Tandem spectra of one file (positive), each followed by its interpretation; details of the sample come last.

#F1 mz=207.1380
big peaks (above 30% of base peak): 85.0285 [C4H5O2+ (loss of C9H14)]; 123.1168 [C9H15+ (loss of C4H4O2)]; 207.1372 [C13H19O2+ (precursor)]. mid-size peaks (10-30%): 105.0699 [C8H9+ (loss of C5H10O2)]; 119.0856 [C9H11+ (loss of C4H8O2)]; 123.0805 [C8H11O+ (loss of C5H8O)]; 133.1012; 147.0805 [C10H11O+ (loss of C3H8O)]; 147.1169 [C11H15+ (loss of C2H4O2)]; 149.0961 [C10H13O+ (loss of C3H6O)]; 161.0961 [C11H13O+ (loss of C2H6O)]; 189.1272 [C13H17O+ (loss of H2O)]. small peaks (below 10%): 91.0542 [C7H7+ (loss of C6H12O2)]; 107.0855 [C8H11+ (loss of C5H8O2)]; 151.0755 [C9H11O2+ (loss of C4H8)]; 161.1325 [C12H17+ (loss of CH2O2)]; 189.0544; 189.0898.
Call: Ion formula C13H19O2+; adduct and structure open. Confidence 0.99. Eluted at 5.2 min.

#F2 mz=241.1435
big peaks (above 30% of base peak): 121.1012; 177.1274 [C12H17O+ (loss of CH2O2 + H2O)]; 223.1328 [C13H19O3+ (loss of H2O)]. mid-size peaks (10-30%): 93.0699 [C7H9+ (loss of C6H12O4)]; 107.0856 [C8H11+ (loss of C5H10O4)]; 109.1013 [C8H13+ (loss of C5H8O4)]; 119.0856 [C9H11+ (loss of C4H10O4)]; 123.0804 [C8H11O+ (loss of C5H10O3)]; 135.0804 [C9H11O+ (loss of C4H10O3)]; 149.0962 [C10H13O+ (loss of C3H8O3)]; 159.1169 [C12H15+ (loss of CH6O4)]; 163.0755 [C10H11O2+ (loss of C3H10O2)]; 163.1118 [C11H15O+ (loss of C2H6O3)]; 167.0704 [C9H11O3+ (loss of C4H10O)]; 195.1016 [C11H15O3+ (loss of C2H6O)]; 205.1224 [C13H17O2+ (loss of 2 H2O)]; 223.0978; 241.1429 [C13H21O4+ (precursor)].
Call: Ion C13H21O4+, likely [M+H]+ of C13H20O4; structure open. Confidence 0.97. Eluted at 5.2 min.

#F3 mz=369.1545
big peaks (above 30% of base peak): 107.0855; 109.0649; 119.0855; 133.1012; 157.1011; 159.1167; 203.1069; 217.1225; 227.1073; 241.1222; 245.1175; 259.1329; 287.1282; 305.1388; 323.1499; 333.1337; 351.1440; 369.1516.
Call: Unassigned. Eluted at 5.2 min.

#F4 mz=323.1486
big peaks (above 30% of base peak): 259.1333 [C16H19O3+ (loss of CH2O2 + H2O)]; 261.1257; 305.1398; 323.1482 [C17H23O6+ (precursor)]. mid-size peaks (10-30%): 145.1013; 157.1014 [C12H13+ (loss of C5H10O6)]; 159.1169 [C12H15+ (loss of C5H8O6)]; 171.1169 [C13H15+ (loss of C4H8O6)]; 199.1120 [C14H15O+ (loss of C3H8O5)]; 203.1068 [C13H15O2+ (loss of C4H8O4)]; 213.1276 [C15H17O+ (loss of C2H6O5)]; 217.1222 [C14H17O2+ (loss of C3H6O4)]; 231.1378 [C15H19O2+ (loss of C2H4O4)]; 241.1225 [C16H17O2+ (loss of CH6O4)]; 243.1128; 277.1444 [C16H21O4+ (loss of CH2O2)]; 287.1285 [C17H19O4+ (loss of 2 H2O)]; 287.1645.
Call: Ion C17H23O6+, likely [M+H]+ of C17H22O6; structure open. Confidence 0.92. Eluted at 5.1 min.

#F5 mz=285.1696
big peaks (above 30% of base peak): 95.0856 [C7H11+ (loss of C8H14O5)]; 97.0648 [C6H9O+ (loss of C9H16O4)]; 107.0855 [C8H11+ (loss of C7H14O5)]; 113.0961 [C7H13O+ (loss of C8H12O4)]; 115.0390 [C5H7O3+ (loss of C10H18O2)]; 133.1012; 135.1168 [C10H15+ (loss of C5H10O5)]; 137.0961 [C9H13O+ (loss of C6H12O4)]; 155.1067 [C9H15O2+ (loss of C6H10O3)]; 189.1274 [C13H17O+ (loss of C2H8O4)]; 231.1381 [C15H19O2+ (loss of 3 H2O)]; 249.1489 [C15H21O3+ (loss of 2 H2O)]; 267.1594 [C15H23O4+ (loss of H2O)]. mid-size peaks (10-30%): 119.0855 [C9H11+ (loss of C6H14O5)]; 149.0962 [C10H13O+ (loss of C5H12O4)]; 151.0754 [C9H11O2+ (loss of C6H14O3)]; 203.1432 [C14H19O+ (loss of CH6O4)]; 221.1171 [C13H17O3+ (loss of C2H8O2)].
Call: Ion formula C15H25O5+; adduct and structure open. Confidence 1.00. Eluted at 5.1 min.

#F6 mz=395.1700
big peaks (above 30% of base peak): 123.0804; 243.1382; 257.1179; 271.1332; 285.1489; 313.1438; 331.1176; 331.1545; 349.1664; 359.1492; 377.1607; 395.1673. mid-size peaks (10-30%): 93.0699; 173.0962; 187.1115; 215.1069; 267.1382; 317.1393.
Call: Not annotated. Eluted at 5.1 min.

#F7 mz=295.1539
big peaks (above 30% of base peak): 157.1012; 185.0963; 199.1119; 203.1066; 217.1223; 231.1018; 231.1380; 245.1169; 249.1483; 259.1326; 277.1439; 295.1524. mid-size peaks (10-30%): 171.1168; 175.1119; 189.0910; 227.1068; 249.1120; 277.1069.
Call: Unassigned. Eluted at 5.1 min.

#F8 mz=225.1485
big peaks (above 30% of base peak): 85.0285 [C4H5O2+ (loss of C9H16O)]; 99.0441 [C5H7O2+ (loss of C8H14O)]; 123.1168 [C9H15+ (loss of C4H6O3)]; 207.1380 [C13H19O2+ (loss of H2O)]. mid-size peaks (10-30%): 107.0855 [C8H11+ (loss of C5H10O3)]; 109.0648 [C7H9O+ (loss of C6H12O2)]; 121.1012; 123.0804 [C8H11O+ (loss of C5H10O2)]; 149.0961 [C10H13O+ (loss of C3H8O2)]; 151.0754 [C9H11O2+ (loss of C4H10O)]; 167.1066 [C10H15O2+ (loss of C3H6O)]; 183.1379 [C11H19O2+ (loss of C2H2O)]; 225.1483 [C13H21O3+ (precursor)]. small peaks (below 10%): 95.0855 [C7H11+ (loss of C6H10O3)]; 125.0961 [C8H13O+ (loss of C5H8O2)]; 139.1117 [C9H15O+ (loss of C4H6O2)]; 165.1274 [C11H17O+ (loss of C2H4O2)]; 179.1066 [C11H15O2+ (loss of C2H6O)].
Call: Ion formula C13H21O3+; adduct and structure open. Confidence 1.00. Eluted at 5.2 min.

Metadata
Source given for the study: environmental samples
MS platform: Q Exactive
Material: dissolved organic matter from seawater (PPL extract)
Extract: solid phase extraction (PPL), methanol
Method: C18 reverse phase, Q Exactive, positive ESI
Project: Lab ETNP 2017 and 2018
